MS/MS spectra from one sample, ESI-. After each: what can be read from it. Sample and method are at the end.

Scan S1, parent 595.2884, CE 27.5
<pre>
1. [78.9590] 77 = O3P-
2. [96.9695] 15 = H2O4P-
3. [152.9957] 100 = C3H6O5P-
4. [223.0011] 10 = C6H8O7P-
5. [241.0116] 25 = C6H10O8P-
6. [279.2327] 68 = C18H31O2-
7. [280.2359] 5
8. [315.0485] 13 = C9H16O10P-
9. [595.2884] 97 = C27H48O12P- precursor
</pre>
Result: Lipid: LPI 18:2 (C27H49O12P, [M-H]-). The chain is known only by its carbons and double bonds.

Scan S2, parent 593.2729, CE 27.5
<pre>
1. [78.9590] 59 = O3P-
2. [96.9696] 12 = H2O4P-
3. [152.9958] 88 = C3H6O5P-
4. [223.0011] 9 = C6H8O7P-
5. [241.0119] 22 = C6H10O8P-
6. [277.2171] 48 = C18H29O2-
7. [315.0490] 14 = C9H16O10P-
8. [593.2727] 100 = C27H46O12P- precursor
</pre>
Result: Lipid: LPI 18:3 (C27H47O12P, [M-H]-). The chain is known only by its carbons and double bonds.

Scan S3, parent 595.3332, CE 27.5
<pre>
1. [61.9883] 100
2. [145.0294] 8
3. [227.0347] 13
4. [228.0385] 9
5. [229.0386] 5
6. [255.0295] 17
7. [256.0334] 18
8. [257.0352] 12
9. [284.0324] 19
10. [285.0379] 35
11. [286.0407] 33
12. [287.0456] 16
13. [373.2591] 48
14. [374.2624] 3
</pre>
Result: Not annotated.

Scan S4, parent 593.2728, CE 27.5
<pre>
1. [78.9590] 63 = O3P-
2. [96.9696] 13 = H2O4P-
3. [152.9957] 86 = C3H6O5P-
4. [171.0061] 3
5. [223.0009] 9 = C6H8O7P-
6. [241.0116] 23 = C6H10O8P-
7. [277.2170] 42 = C18H29O2-
8. [315.0483] 12 = C9H16O10P-
9. [593.2726] 100 = C27H46O12P- precursor
</pre>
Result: LPI 18:3, C27H47O12P, [M-H]-; lysophosphatidylinositol by its class-specific fragments. Double-bond position and branching are not determined.

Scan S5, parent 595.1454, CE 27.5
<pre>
1. [57.0345] 5 = C3H5O-
2. [109.0295] 14 = C6H5O2-
3. [125.0244] 62 = C6H5O3-
4. [137.0244] 23 = C7H5O3-
5. [139.0400] 14 = C7H7O3-
6. [151.0398] 5 = C8H7O3-
7. [153.0194] 5 = C7H5O4-
8. [164.0114] 6
9. [165.0192] 14 = C8H5O4-
10. [167.0347] 15 = C8H7O4-
11. [179.0350] 13 = C9H7O4-
12. [219.0665] 10 = C12H11O4-
13. [289.0714] 18 = C15H13O6-
14. [305.0666] 100 = C15H13O7-
</pre>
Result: Ion C30H27O13-, likely [M-H]- of C30H28O13; structure open. (p = 0.98).

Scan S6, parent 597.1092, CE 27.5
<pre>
1. [88.9880] 11 = C2HO4-
2. [182.0220] 44 = C8H6O5-•
3. [183.0297] 51 = C8H7O5-
4. [345.0823] 100 = C14H17O10-
5. [346.0856] 4
</pre>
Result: Best ion formula, uncertain: C25H25O17-. (p = 0.51).

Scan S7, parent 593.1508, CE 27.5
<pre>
1. [255.0297] 27
2. [283.0246] 54
3. [284.0303] 5
4. [285.0402] 100 = C15H9O6-
5. [286.0439] 5
6. [327.0504] 4
7. [431.0979] 9 = C21H19O10-
8. [446.0851] 10
9. [447.0927] 19 = C21H19O11-
10. [593.1505] 34 = C27H29O15- precursor
</pre>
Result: [M-H]-, C27H30O15, CC1OC(Oc2cc(O)c3c(=O)c(OC4OC(CO)C(O)C(O)C4O)c(-c4ccc(O)cc4)oc3c2)C(O)C(O)C1O, Kaempferol-3-O-glucoside-7-O-rhamnoside [level 2] A positional isomer or stereoisomer could give the same spectrum.

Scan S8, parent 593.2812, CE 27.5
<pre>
1. [59.0138] 70 = C2H3O2-
2. [71.0138] 46 = C3H3O2-
3. [73.0295] 26 = C3H5O2-
4. [83.0139] 9 = C4H3O2-
5. [85.0294] 20 = C4H5O2-
6. [89.0244] 25 = C3H5O3-
7. [101.0244] 54 = C4H5O3-
8. [103.0401] 15 = C4H7O3-
9. [113.0244] 11 = C5H5O3-
10. [119.0349] 11 = C4H7O4-
11. [163.0612] 52 = C6H11O5-
12. [205.0715] 17 = C8H13O6-
13. [387.2021] 19 = C19H31O8-
14. [533.2601] 100 = C25H41O12- (C2H4O2 lost)
</pre>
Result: The ion is C27H45O14-. (p = 1.00).

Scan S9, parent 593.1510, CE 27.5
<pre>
1. [151.0035] 3
2. [227.0348] 36 = C13H7O4-
3. [229.0501] 5 = C13H9O4-
4. [255.0296] 66
5. [256.0354] 6
6. [257.0452] 3 = C14H9O5-
7. [284.0323] 83 = C15H8O6-•
8. [285.0396] 32
9. [593.1503] 100 = C27H29O15- precursor
</pre>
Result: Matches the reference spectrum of kaempferol-3-O-rutinoside. Formula C27H30O15, ion [M-H]-, structure CC1OC(OCC2OC(Oc3c(-c4ccc(O)cc4)oc4cc(O)cc(O)c4c3=O)C(O)C(O)C2O)C(O)C(O)C1O. Ambiguous: Kaempferol-3-O-glucosyl(1-2)rhamnoside (CC1OC(Oc2c(-c3ccc(O)cc3)oc3cc(O)cc(O)c3c2=O)C(OC2OC(CO)C(O)C(O)C2O)C(O)C1O) fits too.

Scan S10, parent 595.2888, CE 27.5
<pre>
1. [61.9882] 2
2. [78.9590] 62 = O3P-
3. [96.9695] 13 = H2O4P-
4. [152.9958] 54 = C3H6O5P-
5. [241.0121] 28 = C6H10O8P-
6. [279.2328] 63 = C18H31O2-
7. [280.2368] 3
8. [315.0476] 7
9. [415.2238] 5
10. [595.2886] 100 = C27H48O12P- precursor
</pre>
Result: Lipid: LPI 18:2 (C27H49O12P, [M-H]-). Double-bond position and branching are not determined.

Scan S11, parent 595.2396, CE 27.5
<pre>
1. [61.9883] 10
2. [78.9590] 6
3. [83.0138] 4 = C4H3O2-
4. [99.0449] 4 = C5H7O2-
5. [137.0245] 6 = C7H5O3-
6. [153.0193] 42 = C7H5O4-
7. [165.0192] 7 = C8H5O4-
8. [181.0142] 70 = C8H5O5-
9. [182.0219] 61 = C8H6O5-•
10. [183.0297] 67 = C8H7O5-
11. [327.0719] 100 = C14H15O9-
12. [328.0749] 5
13. [345.0820] 13 = C14H17O10-
14. [595.2365] 48 = C29H39O13- precursor
</pre>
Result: Ion C29H39O13-, likely [M-H]- of C29H40O13; structure open. (p = 0.95).

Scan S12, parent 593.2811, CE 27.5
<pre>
1. [59.0138] 65 = C2H3O2-
2. [71.0138] 46 = C3H3O2-
3. [73.0294] 23 = C3H5O2-
4. [83.0138] 11 = C4H3O2-
5. [85.0295] 18 = C4H5O2-
6. [89.0244] 21 = C3H5O3-
7. [101.0244] 49 = C4H5O3-
8. [103.0401] 14 = C4H7O3-
9. [113.0244] 10 = C5H5O3-
10. [125.0243] 11 = C6H5O3-
11. [163.0611] 48 = C6H11O5-
12. [205.0714] 14 = C8H13O6-
13. [387.2021] 20 = C19H31O8-
14. [533.2601] 100 = C25H41O12- (C2H4O2 lost)
</pre>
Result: The ion is C27H45O14-. (p = 1.00).

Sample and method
Source given for the study: Pleuropterus multiflorus
Mass spectrometer: Q Exactive
Data set: Reference metabolome of Pleuropterus multiflorus, several tissues, redundant spectra removed
